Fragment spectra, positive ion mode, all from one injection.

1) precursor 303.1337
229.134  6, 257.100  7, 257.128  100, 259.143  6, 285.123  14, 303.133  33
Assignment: Composition C16H19N2O4+; not identified further. Retention time: 11.0 min.
Annotated peaks: 229.134 C14H17N2O+ (loss of C2H2O3); 257.128 C15H17N2O2+ (loss of CH2O2); 259.143 C15H19N2O2+ (loss of CO2); 285.123 C16H17N2O3+ (loss of H2O); 303.133 C16H19N2O4+ (precursor)

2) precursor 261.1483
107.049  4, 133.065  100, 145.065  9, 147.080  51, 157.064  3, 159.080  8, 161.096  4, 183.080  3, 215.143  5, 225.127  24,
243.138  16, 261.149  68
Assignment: Composition C16H21O3+; not identified further. Retention time: 11.0 min.
Annotated peaks: 107.049 C7H7O+ (loss of C9H14O2); 133.065 C9H9O+ (loss of C7H12O2); 145.065 C10H9O+ (loss of C6H12O2); 147.080 C10H11O+ (loss of C6H10O2); 159.080 C11H11O+ (loss of C5H10O2); 161.096 C11H13O+ (loss of C5H8O2); 215.143 C15H19O+ (loss of CH2O2); 225.127 C16H17O+ (loss of 2 H2O); 243.138 C16H19O2+ (loss of H2O); 261.149 C16H21O3+ (precursor)

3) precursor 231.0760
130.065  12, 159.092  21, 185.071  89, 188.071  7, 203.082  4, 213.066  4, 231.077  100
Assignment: Composition C12H11N2O3+; not identified further. Retention time: 11.2 min.
Annotated peaks: 130.065 C9H8N+ (loss of C3H3NO3); 159.092 C10H11N2+ (loss of C2O3); 185.071 C11H9N2O+ (loss of CH2O2); 188.071 C11H10NO2+ (loss of HNCO); 203.082 C11H11N2O2+ (loss of CO); 213.066 C12H9N2O2+ (loss of H2O); 231.077 C12H11N2O3+ (precursor)

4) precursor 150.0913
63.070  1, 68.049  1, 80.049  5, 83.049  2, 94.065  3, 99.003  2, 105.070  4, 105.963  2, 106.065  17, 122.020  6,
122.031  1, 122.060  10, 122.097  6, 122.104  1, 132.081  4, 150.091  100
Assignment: Composition C9H12NO+; not identified further. Retention time: 11.2 min.
Annotated peaks: 68.049 C4H6N+ (loss of C5H6O); 80.049 C5H6N+ (loss of C4H6O); 83.049 C5H7O+ (loss of C4H5N); 94.065 C6H8N+ (loss of C3H4O); 105.070 C8H9+ (loss of CH3NO); 106.065 C7H8N+ (loss of C2H4O); 122.060 C7H8NO+ (loss of C2H4); 122.097 C8H12N+ (loss of CO); 132.081 C9H10N+ (loss of H2O); 150.091 C9H12NO+ (precursor)

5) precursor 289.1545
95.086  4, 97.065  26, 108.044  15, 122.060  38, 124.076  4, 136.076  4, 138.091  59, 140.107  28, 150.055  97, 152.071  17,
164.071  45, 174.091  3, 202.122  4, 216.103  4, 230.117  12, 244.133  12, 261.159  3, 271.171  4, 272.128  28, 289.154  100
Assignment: Composition C16H21N2O3+; not identified further. Retention time: 11.3 min.
Annotated peaks: 95.086 C7H11+ (loss of C9H10N2O3); 97.065 C6H9O+ (loss of C10H12N2O2); 108.044 C6H6NO+ (loss of C10H15NO2); 122.060 C7H8NO+ (loss of C9H13NO2); 124.076 C7H10NO+ (loss of C9H11NO2); 136.076 C8H10NO+ (loss of C8H11NO2); 138.091 C8H12NO+ (loss of C8H9NO2); 140.107 C8H14NO+ (loss of C8H7NO2); 150.055 C8H8NO2+ (loss of C8H13NO); 152.071 C8H10NO2+ (loss of C8H11NO); 164.071 C9H10NO2+ (loss of C7H11NO); 202.122 C13H16NO+ (loss of C3H5NO2); 216.103 C13H14NO2+ (loss of C3H7NO); 230.117 C14H16NO2+ (loss of C2H5NO); 244.133 C15H18NO2+ (loss of CH3NO); 272.128 C16H18NO3+ (loss of NH3); 289.154 C16H21N2O3+ (precursor)

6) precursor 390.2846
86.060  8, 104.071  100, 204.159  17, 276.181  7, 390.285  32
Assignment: Tentative composition C20H40NO6+. This ion alone may not settle the call. Retention time: 11.3 min.
Annotated peaks: 204.159 C10H22NO3+ (loss of C10H18O3); 276.181 C13H26NO5+ (loss of C7H14O); 390.285 C20H40NO6+ (precursor)

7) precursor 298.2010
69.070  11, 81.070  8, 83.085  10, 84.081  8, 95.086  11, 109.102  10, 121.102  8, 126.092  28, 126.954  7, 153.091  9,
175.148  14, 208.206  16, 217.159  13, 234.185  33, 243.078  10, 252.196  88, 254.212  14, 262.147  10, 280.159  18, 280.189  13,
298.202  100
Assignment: Composition C16H28NO4+; not identified further. Retention time: 11.2 min.
Annotated peaks: 69.070 C5H9+; 81.070 C6H9+; 83.085 C6H11+; 84.081 C5H10N+; 95.086 C7H11+; 109.102 C8H13+ (loss of C8H15NO4); 121.102 C9H13+ (loss of C7H15NO4); 126.092 C7H12NO+ (loss of C9H16O3); 153.091 C9H13O2+ (loss of C7H15NO2); 175.148 C13H19+ (loss of C3H9NO4); 208.206 C14H26N+ (loss of C2H2O4); 217.159 C15H21O+ (loss of CH7NO3); 234.185 C15H24NO+ (loss of CH2O2 + H2O); 252.196 C15H26NO2+ (loss of CH2O2); 254.212 C15H28NO2+ (loss of CO2); 298.202 C16H28NO4+ (precursor)

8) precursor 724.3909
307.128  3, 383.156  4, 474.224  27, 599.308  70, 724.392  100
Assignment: Not annotated. Retention time: 11.2 min.

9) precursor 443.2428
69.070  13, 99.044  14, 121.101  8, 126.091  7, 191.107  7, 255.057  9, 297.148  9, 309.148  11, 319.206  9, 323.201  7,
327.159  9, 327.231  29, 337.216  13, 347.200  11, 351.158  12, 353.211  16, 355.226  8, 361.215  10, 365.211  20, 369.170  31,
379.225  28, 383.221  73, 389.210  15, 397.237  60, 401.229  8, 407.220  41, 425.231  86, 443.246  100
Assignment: Unassigned. Retention time: 11.1 min.

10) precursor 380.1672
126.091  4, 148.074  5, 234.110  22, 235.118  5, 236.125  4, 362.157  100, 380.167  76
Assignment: Best formula C17H27NO7 as [M+Na]+; not identified further. Retention time: 11.0 min.
Annotated peaks: 126.091 C7H12NO+; 148.074 C7H11NNaO+; 234.110 C11H17NNaO3+ (loss of C6H10O4); 235.118 C10H19O6+ (loss of C7H8NNaO); 362.157 C17H25NNaO6+ (loss of H2O); 380.167 C17H27NNaO7+ (precursor)

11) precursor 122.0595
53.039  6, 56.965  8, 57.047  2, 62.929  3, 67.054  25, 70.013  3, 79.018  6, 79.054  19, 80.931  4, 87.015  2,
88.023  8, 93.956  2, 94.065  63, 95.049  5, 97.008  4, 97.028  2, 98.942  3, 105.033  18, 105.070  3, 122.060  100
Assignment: Composition C7H8NO+; not identified further. Retention time: 11.2 min.
Chance of each structure: Benzamide, NC(=O)c1ccccc1 as [M+H]+ (0.09); Gabaculine, NC1C=CC=C(C(=O)O)C1 as [M+H-H2O]+ (0.07); NC=C1C=CC=CC1=O as [M+H]+ (0.03); 6-aminocyclohexa-1,3-diene-1-carboxylic acid, NC1CC=CC=C1C(=O)O as [M+H-H2O]+ (0.03); something else (0.78)
Annotated peaks: 53.039 C4H5+ (loss of C3H3NO); 67.054 C5H7+ (loss of C2HNO); 79.018 C5H3O+ (loss of C2H5N); 79.054 C6H7+ (loss of HNCO); 94.065 C6H8N+ (loss of CO); 95.049 C6H7O+ (loss of HCN); 105.033 C7H5O+ (loss of NH3); 122.060 C7H8NO+ (precursor)

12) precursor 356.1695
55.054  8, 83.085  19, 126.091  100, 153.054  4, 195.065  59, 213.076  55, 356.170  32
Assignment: Tentative composition C17H26NO7+. Retention time: 11.0 min.
Annotated peaks: 55.054 C4H7+; 83.085 C6H11+; 126.091 C7H12NO+; 153.054 C8H9O3+; 195.065 C10H11O4+ (loss of C7H15NO3); 213.076 C10H13O5+ (loss of C7H13NO2); 356.170 C17H26NO7+ (precursor)

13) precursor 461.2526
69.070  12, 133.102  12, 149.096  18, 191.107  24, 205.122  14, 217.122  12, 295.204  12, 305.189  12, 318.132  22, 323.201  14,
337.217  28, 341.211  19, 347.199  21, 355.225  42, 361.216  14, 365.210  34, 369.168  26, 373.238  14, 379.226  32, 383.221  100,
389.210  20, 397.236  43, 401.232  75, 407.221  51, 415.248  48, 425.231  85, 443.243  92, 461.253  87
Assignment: Composition C26H37O7+; not identified further. Retention time: 11.1 min.
Annotated peaks: 69.070 C5H9+; 133.102 C10H13+; 149.096 C10H13O+; 191.107 C12H15O2+; 205.122 C13H17O2+; 217.122 C14H17O2+; 323.201 C22H27O2+ (loss of C4H10O5); 337.217 C23H29O2+ (loss of C3H8O5); 341.211 C22H29O3+ (loss of C4H8O4); 347.199 C24H27O2+ (loss of C2H10O5); 355.225 C23H31O3+ (loss of C3H6O4); 361.216 C25H29O2+ (loss of CH8O5); 365.210 C24H29O3+ (loss of C2H8O4); 373.238 C23H33O4+ (loss of C3H4O3); 379.226 C25H31O3+ (loss of CH6O4); 383.221 C24H31O4+ (loss of C2H6O3); 397.236 C25H33O4+ (loss of CH2O2 + H2O); 401.232 C24H33O5+ (loss of C2H4O2); 407.221 C26H31O4+ (loss of 3 H2O); 415.248 C25H35O5+ (loss of CH2O2); 425.231 C26H33O5+ (loss of 2 H2O); 443.243 C26H35O6+ (loss of H2O); 461.253 C26H37O7+ (precursor)

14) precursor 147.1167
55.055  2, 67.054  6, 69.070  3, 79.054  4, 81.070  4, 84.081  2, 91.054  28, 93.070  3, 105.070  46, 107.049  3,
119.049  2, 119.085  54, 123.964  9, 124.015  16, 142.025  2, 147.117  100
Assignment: Composition C11H15+; not identified further. Retention time: 11.1 min.
Annotated peaks: 55.055 C4H7+ (loss of C7H8); 67.054 C5H7+ (loss of C6H8); 69.070 C5H9+ (loss of C6H6); 79.054 C6H7+ (loss of C5H8); 81.070 C6H9+ (loss of C5H6); 91.054 C7H7+ (loss of C4H8); 93.070 C7H9+ (loss of C4H6); 105.070 C8H9+ (loss of C3H6); 119.085 C9H11+ (loss of C2H4); 147.117 C11H15+ (precursor)

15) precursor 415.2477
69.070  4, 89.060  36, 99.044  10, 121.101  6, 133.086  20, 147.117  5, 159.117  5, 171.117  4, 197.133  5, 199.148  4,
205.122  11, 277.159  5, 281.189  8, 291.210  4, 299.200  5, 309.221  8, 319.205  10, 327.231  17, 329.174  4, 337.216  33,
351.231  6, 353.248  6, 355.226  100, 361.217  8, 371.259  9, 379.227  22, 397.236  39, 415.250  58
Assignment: Composition C25H35O5+; not identified further. Retention time: 11.1 min.
Annotated peaks: 69.070 C5H9+; 99.044 C5H7O2+; 121.101 C9H13+; 147.117 C11H15+; 159.117 C12H15+; 171.117 C13H15+; 197.133 C15H17+; 199.148 C15H19+; 205.122 C13H17O2+; 281.189 C20H25O+ (loss of C5H10O4); 291.210 C22H27+ (loss of C3H8O5); 299.200 C20H27O2+ (loss of C5H8O3); 309.221 C22H29O+ (loss of C3H6O4); 319.205 C23H27O+ (loss of C2H8O4); 327.231 C22H31O2+ (loss of C3H4O3); 329.174 C20H25O4+ (loss of C5H10O); 337.216 C23H29O2+ (loss of C2H6O3); 351.231 C24H31O2+ (loss of CH2O2 + H2O); 353.248 C24H33O2+ (loss of CH2O3); 355.226 C23H31O3+ (loss of C2H4O2); 361.217 C25H29O2+ (loss of 3 H2O); 371.259 C24H35O3+ (loss of CO2); 379.227 C25H31O3+ (loss of 2 H2O); 397.236 C25H33O4+ (loss of H2O); 415.250 C25H35O5+ (precursor)

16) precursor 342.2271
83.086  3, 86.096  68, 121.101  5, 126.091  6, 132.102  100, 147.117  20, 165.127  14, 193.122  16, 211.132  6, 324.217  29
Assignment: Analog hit: FA 10:1 amide of leucine | [M+H]+ | delta +58.0055 | +C2H2O2. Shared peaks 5, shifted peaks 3. Formula C18H31NO5, [M+H]+. Treat the relationship as a lead only. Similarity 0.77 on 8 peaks. Retention time: 11.2 min.
Annotated peaks: 83.086 C6H11+; 86.096 C5H12N+; 132.102 C6H14NO2+; 193.122 C12H17O2+ (loss of C6H15NO3); 211.132 C12H19O3+ (loss of C6H13NO2); 324.217 C18H30NO4+ (loss of H2O)

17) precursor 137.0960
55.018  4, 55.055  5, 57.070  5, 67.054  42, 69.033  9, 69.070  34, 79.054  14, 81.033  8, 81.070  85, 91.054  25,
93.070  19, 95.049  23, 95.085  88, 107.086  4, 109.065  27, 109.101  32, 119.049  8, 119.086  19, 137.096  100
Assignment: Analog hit: Myrtenal | CC1(C)C2CC=C(C=O)C1C2 | [M+H]+ | delta -14.0157 | -CH2. (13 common, 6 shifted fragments) Formula C9H12O, [M+H]+. Suggests one CH2 fewer (demethylated form or lower homolog). The formula is firmer than the structure. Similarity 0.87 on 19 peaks. Retention time: 11.0 min.
Annotated peaks: 55.018 C3H3O+ (loss of C6H10); 55.055 C4H7+ (loss of C5H6O); 57.070 C4H9+ (loss of C5H4O); 67.054 C5H7+ (loss of C4H6O); 69.033 C4H5O+ (loss of C5H8); 69.070 C5H9+ (loss of C4H4O); 79.054 C6H7+ (loss of C3H6O); 81.033 C5H5O+ (loss of C4H8); 81.070 C6H9+ (loss of C3H4O); 91.054 C7H7+ (loss of C2H6O); 93.070 C7H9+ (loss of C2H4O); 95.049 C6H7O+ (loss of C3H6); 95.085 C7H11+ (loss of C2H2O); 107.086 C8H11+ (loss of CH2O); 109.065 C7H9O+ (loss of C2H4); 109.101 C8H13+ (loss of CO); 119.086 C9H11+ (loss of H2O); 137.096 C9H13O+ (precursor)

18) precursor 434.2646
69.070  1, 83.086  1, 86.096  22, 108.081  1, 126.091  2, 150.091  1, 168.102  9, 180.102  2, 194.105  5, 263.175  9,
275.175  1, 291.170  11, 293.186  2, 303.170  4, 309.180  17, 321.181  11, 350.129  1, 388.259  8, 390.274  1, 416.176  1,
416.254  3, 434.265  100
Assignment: Composition C23H36N3O5+; not identified further. Retention time: 11.2 min.
Annotated peaks: 86.096 C5H12N+; 108.081 C7H10N+; 126.091 C7H12NO+; 150.091 C9H12NO+; 168.102 C9H14NO2+; 180.102 C10H14NO2+; 194.105 C10H14N2O2+•; 263.175 C15H23N2O2+ (loss of C8H13NO3); 275.175 C16H23N2O2+ (loss of C7H13NO3); 291.170 C16H23N2O3+ (loss of C7H13NO2); 293.186 C16H25N2O3+ (loss of C7H11NO2); 303.170 C17H23N2O3+ (loss of C6H13NO2); 309.180 C16H25N2O4+ (loss of C7H11NO); 321.181 C17H25N2O4+ (loss of C6H11NO); 388.259 C22H34N3O3+ (loss of CH2O2); 390.274 C22H36N3O3+ (loss of CO2); 416.254 C23H34N3O4+ (loss of H2O); 434.265 C23H36N3O5+ (precursor)

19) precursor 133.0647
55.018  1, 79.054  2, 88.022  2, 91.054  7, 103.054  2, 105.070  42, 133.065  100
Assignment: Composition C9H9O+; not identified further. Retention time: 11.1 min.
Annotated peaks: 91.054 C7H7+ (loss of C2H2O); 103.054 C8H7+ (loss of CH2O); 105.070 C8H9+ (loss of CO); 133.065 C9H9O+ (precursor)

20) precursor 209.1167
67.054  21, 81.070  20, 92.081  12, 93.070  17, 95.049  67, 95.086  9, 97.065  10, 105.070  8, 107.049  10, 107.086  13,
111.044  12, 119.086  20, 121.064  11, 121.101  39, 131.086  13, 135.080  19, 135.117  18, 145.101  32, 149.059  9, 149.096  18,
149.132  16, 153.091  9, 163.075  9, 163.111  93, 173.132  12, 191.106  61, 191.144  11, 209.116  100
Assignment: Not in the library, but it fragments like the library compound (CC(C(=O)O)=C1CCC2(C)CCC(=O)C(C)C2C1=O) offset by -56.0262 = -C3H4O. (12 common, 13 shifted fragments) That gives C12H16O3 ([M+H]+). Treat the relationship as a lead only. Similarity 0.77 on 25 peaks. Retention time: 11.0 min.
Annotated peaks: 67.054 C5H7+ (loss of C7H10O3); 81.070 C6H9+ (loss of C6H8O3); 93.070 C7H9+ (loss of C5H8O3); 95.049 C6H7O+ (loss of C6H10O2); 95.086 C7H11+ (loss of C5H6O3); 97.065 C6H9O+ (loss of C6H8O2); 105.070 C8H9+ (loss of C4H8O3); 107.086 C8H11+ (loss of C4H6O3); 119.086 C9H11+ (loss of C3H6O3); 121.064 C8H9O+ (loss of C4H8O2); 121.101 C9H13+ (loss of C3H4O3); 131.086 C10H11+ (loss of C2H6O3); 135.080 C9H11O+ (loss of C3H6O2); 135.117 C10H15+ (loss of C2H2O3); 145.101 C11H13+ (loss of CH2O2 + H2O); 149.096 C10H13O+ (loss of C2H4O2); 163.111 C11H15O+ (loss of CH2O2); 191.106 C12H15O2+ (loss of H2O); 209.116 C12H17O3+ (precursor)

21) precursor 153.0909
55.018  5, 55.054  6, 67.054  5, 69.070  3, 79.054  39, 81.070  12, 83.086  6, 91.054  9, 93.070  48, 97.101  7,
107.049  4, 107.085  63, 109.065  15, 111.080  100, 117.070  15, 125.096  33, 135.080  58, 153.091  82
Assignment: Composition C9H13O2+; not identified further. Retention time: 11.1 min.
Annotated peaks: 55.018 C3H3O+ (loss of C6H10O); 55.054 C4H7+ (loss of C5H6O2); 67.054 C5H7+ (loss of C4H6O2); 79.054 C6H7+ (loss of C3H6O2); 81.070 C6H9+ (loss of C3H4O2); 83.086 C6H11+ (loss of C3H2O2); 91.054 C7H7+ (loss of C2H6O2); 93.070 C7H9+ (loss of C2H4O2); 97.101 C7H13+ (loss of C2O2); 107.049 C7H7O+ (loss of C2H6O); 107.085 C8H11+ (loss of CH2O2); 109.065 C7H9O+ (loss of C2H4O); 111.080 C7H11O+ (loss of C2H2O); 117.070 C9H9+ (loss of 2 H2O); 125.096 C8H13O+ (loss of CO); 135.080 C9H11O+ (loss of H2O); 153.091 C9H13O2+ (precursor)

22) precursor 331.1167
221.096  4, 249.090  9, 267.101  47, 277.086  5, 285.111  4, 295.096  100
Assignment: Likely formula C18H18O6 ([M+H]+, ion C18H19O6+). Retention time: 11.0 min.
Chance of each structure for C18H18O6 [M+H]+: O=C(O)CCc1ccc(O)c(-c2cc(CCC(=O)O)ccc2O)c1 (0.26); O=C(O)CCc1ccc(Oc2cc(CCC(=O)O)ccc2O)cc1 (0.08); something else (0.66)
Annotated peaks: 249.090 C17H13O2+ (loss of CH6O4); 267.101 C17H15O3+ (loss of CH2O2 + H2O); 277.086 C18H13O3+ (loss of 3 H2O); 295.096 C18H15O4+ (loss of 2 H2O)

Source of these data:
Sample origin: Homo sapiens
Sample metadata: method: LC-MS/MS positive, data-dependent MS2 setting IE1; extract: lyophilized; material: stool; treatment: vegan diet
Title: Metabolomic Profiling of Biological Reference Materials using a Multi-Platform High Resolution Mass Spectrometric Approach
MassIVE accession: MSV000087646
